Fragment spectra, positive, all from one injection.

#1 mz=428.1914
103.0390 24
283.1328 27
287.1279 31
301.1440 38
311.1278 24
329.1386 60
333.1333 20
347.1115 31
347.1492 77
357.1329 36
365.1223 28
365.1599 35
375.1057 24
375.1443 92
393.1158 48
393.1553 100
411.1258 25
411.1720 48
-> Ion C20H30NO9+, likely [M+NH4]+ of C20H26O9; structure open. Confidence 0.98. RT 287 s.

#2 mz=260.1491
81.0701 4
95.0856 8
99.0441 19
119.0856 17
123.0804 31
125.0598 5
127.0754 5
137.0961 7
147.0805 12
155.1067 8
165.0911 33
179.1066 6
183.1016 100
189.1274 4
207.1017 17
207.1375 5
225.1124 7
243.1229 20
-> The ion is C12H22NO5+. Confidence 1.00. RT 287 s.

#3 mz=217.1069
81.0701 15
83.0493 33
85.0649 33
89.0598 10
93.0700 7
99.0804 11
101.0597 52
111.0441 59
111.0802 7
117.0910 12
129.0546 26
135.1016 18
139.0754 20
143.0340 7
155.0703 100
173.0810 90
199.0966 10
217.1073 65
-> The ion is C10H17O5+. Confidence 0.99. RT 288 s.

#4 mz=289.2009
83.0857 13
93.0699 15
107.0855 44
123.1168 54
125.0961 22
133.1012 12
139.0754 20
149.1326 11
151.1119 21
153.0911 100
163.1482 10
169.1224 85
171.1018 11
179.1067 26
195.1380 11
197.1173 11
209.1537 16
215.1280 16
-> Ion C15H29O5+, likely [M+H]+ of C15H28O5; structure open. Confidence 0.92. RT 288 s.

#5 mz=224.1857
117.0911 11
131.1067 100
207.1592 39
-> Ion C10H26NO4+, likely [M+NH4]+ of C10H22O4; structure open. Class: Organooxygen compounds. Confidence 0.98. RT 290 s.
Chance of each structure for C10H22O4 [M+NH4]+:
- COCC(C)OCC(C)OCC(C)O: 8%
- 3-[3-(3-methoxypropoxy)propoxy]propan-1-ol, COCCCOCCCOCCCO: 7%
- 1-[1-(2-methoxypropoxy)propan-2-yloxy]propan-2-ol, COC(C)COCC(C)OCC(C)O: 7%
- 1-[2-(2-methoxypropoxy)propoxy]propan-2-ol, COC(C)COC(C)COCC(C)O: 3%
- not listed: 75%

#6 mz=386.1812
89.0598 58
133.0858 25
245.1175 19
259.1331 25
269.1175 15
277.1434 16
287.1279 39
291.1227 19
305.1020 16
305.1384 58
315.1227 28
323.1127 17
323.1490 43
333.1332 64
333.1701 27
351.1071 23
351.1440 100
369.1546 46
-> Ion C18H28NO8+, likely [M+NH4]+ of C18H24O8; structure open. Confidence 0.99. RT 292 s.

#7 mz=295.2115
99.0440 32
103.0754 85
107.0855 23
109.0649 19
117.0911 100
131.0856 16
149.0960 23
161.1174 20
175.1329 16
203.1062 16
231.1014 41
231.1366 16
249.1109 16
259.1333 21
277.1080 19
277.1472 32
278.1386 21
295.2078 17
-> Ion C14H31O6+, likely [M+H]+ of C14H30O6; structure open. Confidence 0.90. RT 296 s.

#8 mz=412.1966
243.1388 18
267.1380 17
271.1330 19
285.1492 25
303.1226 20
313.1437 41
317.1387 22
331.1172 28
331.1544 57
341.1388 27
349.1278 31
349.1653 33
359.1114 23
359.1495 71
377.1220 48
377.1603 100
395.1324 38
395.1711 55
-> Ion C20H30NO8+, likely [M+NH4]+ of C20H26O8; structure open. Confidence 0.99. RT 297 s.

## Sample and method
Source given for the study: environmental samples
MS platform: Q Exactive
Study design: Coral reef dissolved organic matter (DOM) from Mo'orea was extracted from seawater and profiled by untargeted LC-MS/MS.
Material: seawater DOM (PPL extract)
Method: Q Exactive LC-MS/MS, PPL extract
Setting: coral reef, Mo'orea
Data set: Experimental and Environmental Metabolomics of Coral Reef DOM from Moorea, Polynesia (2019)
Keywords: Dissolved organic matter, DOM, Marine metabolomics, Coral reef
